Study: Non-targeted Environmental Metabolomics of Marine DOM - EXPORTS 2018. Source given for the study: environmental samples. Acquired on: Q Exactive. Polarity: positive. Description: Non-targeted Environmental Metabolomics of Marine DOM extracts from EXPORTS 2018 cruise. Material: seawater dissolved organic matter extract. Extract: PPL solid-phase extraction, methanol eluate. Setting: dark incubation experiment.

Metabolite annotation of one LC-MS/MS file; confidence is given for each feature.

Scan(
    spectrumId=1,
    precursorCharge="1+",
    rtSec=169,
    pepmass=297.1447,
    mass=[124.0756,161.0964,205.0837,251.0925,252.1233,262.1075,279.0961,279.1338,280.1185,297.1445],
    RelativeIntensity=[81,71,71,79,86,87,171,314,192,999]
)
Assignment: Ion formula C14H21N2O5+; adduct and structure open. (p = 0.98).
Fragment ions: m/z 124.0756 C7H10NO+ | m/z 161.0964 C11H13O+ | m/z 251.0925 C13H15O5+ (loss of CH6N2) | m/z 252.1233 C13H18NO4+ (loss of CH3NO) | m/z 262.1075 C14H16NO4+ (loss of H2O + NH3) | m/z 279.1338 C14H19N2O4+ (loss of H2O) | m/z 280.1185 C14H18NO5+ (loss of NH3) | m/z 297.1445 precursor

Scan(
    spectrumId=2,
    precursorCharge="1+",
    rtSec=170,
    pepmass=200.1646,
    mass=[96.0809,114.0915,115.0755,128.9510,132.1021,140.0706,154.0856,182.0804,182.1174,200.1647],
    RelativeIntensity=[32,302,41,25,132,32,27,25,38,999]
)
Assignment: C11H22NO2+; most likely C11H21NO2 as [M+H]+. No structure assigned. (p = 0.94).
Fragment ions: m/z 96.0809 C6H10N+ | m/z 114.0915 C6H12NO+ (loss of C5H10O) | m/z 115.0755 C6H11O2+ (loss of C5H11N) | m/z 132.1021 C6H14NO2+ (loss of C5H8) | m/z 200.1647 precursor

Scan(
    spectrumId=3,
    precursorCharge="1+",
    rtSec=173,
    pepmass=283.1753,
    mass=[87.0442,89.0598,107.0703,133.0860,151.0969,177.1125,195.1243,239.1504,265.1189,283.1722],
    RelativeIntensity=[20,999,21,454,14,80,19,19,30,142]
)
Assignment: Level 2: Hexaethylene glycol | C12H26O7 | [M+H]+ | OCCOCCOCCOCCOCCOCCO.
Fragment ions: m/z 87.0442 C4H7O2+ | m/z 89.0598 C4H9O2+ (piece *CCOCCO) | m/z 133.0860 C6H13O3+ (piece *CCOCCOCCO) | m/z 151.0969 C6H15O4+ (piece *OCCOCCOCCO) | m/z 177.1125 C8H17O4+ (piece *CCOCCOCCOCCO) | m/z 283.1722 precursor

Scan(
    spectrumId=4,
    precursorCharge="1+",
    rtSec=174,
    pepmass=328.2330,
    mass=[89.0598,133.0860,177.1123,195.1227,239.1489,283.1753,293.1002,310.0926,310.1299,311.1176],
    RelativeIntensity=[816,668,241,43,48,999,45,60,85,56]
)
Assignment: C14H34NO7+; most likely C14H30O7 as [M+NH4]+. No structure assigned. Likely class: Organooxygen compounds. (p = 0.97).
Fragment ions: m/z 89.0598 C4H9O2+ | m/z 133.0860 C6H13O3+ | m/z 177.1123 C8H17O4+ | m/z 195.1227 C8H19O5+ | m/z 239.1489 C10H23O6+ (loss of C4H11NO) | m/z 283.1753 C12H27O7+ (loss of C2H7N)

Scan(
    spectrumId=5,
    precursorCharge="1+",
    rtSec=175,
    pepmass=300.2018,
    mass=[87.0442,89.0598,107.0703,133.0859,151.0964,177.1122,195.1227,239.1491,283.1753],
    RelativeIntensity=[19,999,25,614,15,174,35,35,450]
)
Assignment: Best structure, with high confidence: Hexaethylene glycol, OCCOCCOCCOCCOCCOCCO (C12H26O7, [M+NH4]+). (p = 0.95).
Fragment ions: m/z 89.0598 C4H9O2+ (piece *CCOCCO) | m/z 133.0859 C6H13O3+ (piece *CCOCCOCCO) | m/z 283.1753 C12H27O7+ (loss of NH3)
Chance of each structure for C12H26O7 [M+NH4]+: Hexaethylene glycol, OCCOCCOCCOCCOCCOCCO: 0.95 | other: 0.05
